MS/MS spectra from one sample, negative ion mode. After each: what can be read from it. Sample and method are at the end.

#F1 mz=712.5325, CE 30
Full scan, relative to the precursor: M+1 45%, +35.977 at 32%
89.024,133 "C3H5O3-"|119.034,250 "C4H7O4-"|143.037,66|179.056,195 "C6H11O6-"|271.223,59|509.447,143|532.173,83|532.471,1279 "C34H62NO3-"|550.470,357 "C30H64NO7-"|712.535,10000 "C40H74NO9- precursor"
-> Ion formula C40H74NO9-; adduct and structure open. Estimated probability 1.00. tR 1.9 min.

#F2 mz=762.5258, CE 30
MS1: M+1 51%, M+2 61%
726.547,4192 "C41H76NO9-"|754.584,900|762.525,10000 "C41H77ClNO9- precursor"
-> [M+Cl]- of HexCer 35:2;O3, C41H77NO9. Another ion of the same compound would help confirm this. Estimated probability 0.90. tR 1.9 min.

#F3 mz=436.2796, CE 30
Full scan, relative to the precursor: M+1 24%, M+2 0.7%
59.015,81 "C2H3O2-"|61.991,125|78.960,750 "O3P-"|140.011,781 "C2H7NO4P-"|182.045,214|196.037,1478 "C5H11NO5P-"|239.235,694 "C16H31O-"|283.265,444 "C18H35O2-"|375.235,613|436.282,10000 "C21H43NO6P- precursor"
-> Ion formula C21H43NO6P-; adduct and structure open. Estimated probability 1.00. tR 1.9 min.

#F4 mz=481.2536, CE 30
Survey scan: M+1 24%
129.013,495|152.997,1941 "C3H6O5P-"|245.042,10000|253.215,6377 "C16H29O2-"|255.235,1671 "C16H31O2-"|283.260,734|436.275,729|481.257,7637 "C22H42O9P- precursor"
-> Lipid: LPG 16:1 (C22H43O9P, [M-H]-). tR 1.9 min.

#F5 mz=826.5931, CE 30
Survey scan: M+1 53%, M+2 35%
303.231,490 "C20H31O2-"|752.561,10000|826.599,841 "C46H85NO9P- precursor"
-> [M+CH3COO]- of PC O-36:4, C44H82NO7P. Estimated probability 0.93. tR 1.9 min.

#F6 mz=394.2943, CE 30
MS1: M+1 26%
74.025,2993 "C2H4NO2-"|104.034,1070 "C3H6NO3-"|273.217,542|289.248,1505|320.287,3345|332.289,8594|346.271,6050 "C22H36NO2-"|364.285,10000 "C22H38NO3-"|394.294,1887 "C23H40NO4- precursor"
-> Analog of FA 18:1 amide of serine; mass difference +26.0157, +C2H2. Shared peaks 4, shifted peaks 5. Likely C23H41NO4, observed as [M-H]-. Probably C2H2 more (two carbons and a double bond); the site is not known. The link is tentative. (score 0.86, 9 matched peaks). tR 1.9 min.

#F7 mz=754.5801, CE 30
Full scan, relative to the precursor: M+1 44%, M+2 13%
89.024,55 "C3H5O3-"|119.035,59 "C4H7O4-"|179.054,66 "C6H11O6-"|324.294,55 "C20H38NO2-"|574.517,803 "C37H68NO3-"|592.529,352 "C37H70NO4-"|754.582,10000 "C43H80NO9- precursor"
-> Ion C43H80NO9-, likely [M-H]- of C43H81NO9; structure open. Class: Sphingolipids. Estimated probability 0.99. tR 1.9 min.

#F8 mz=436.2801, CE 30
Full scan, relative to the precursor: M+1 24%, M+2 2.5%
78.960,203 "O3P-"|140.013,641|196.039,2517|239.234,1147|375.219,221|375.238,332|375.259,111|436.279,10000 "C21H43NO6P- precursor"
-> Ion formula C21H43NO6P-; adduct and structure open. Estimated probability 0.99. tR 1.9 min.

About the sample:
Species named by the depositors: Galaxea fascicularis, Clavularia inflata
MS platform: ABI Sciex 6600 TripleTOF
Study design: Two symbiotic corals, the stony coral Galaxea fascicularis and the soft coral Clavularia inflata, were exposed to acute heat stress (33 °C for 72 h) or kept at 27 °C. Whole holobiont metabolomes were compared to identify lineage-specific thermal responses.
Sample: method: HILIC, negative mode; material: whole coral holobiont; treatment: heat stress (33 °C); time: 72 h
Dataset: Lineage-Specific Thermal Tolerance Mechanisms in Stony and Soft Corals: Insights from Photophysiology and Metabolomics
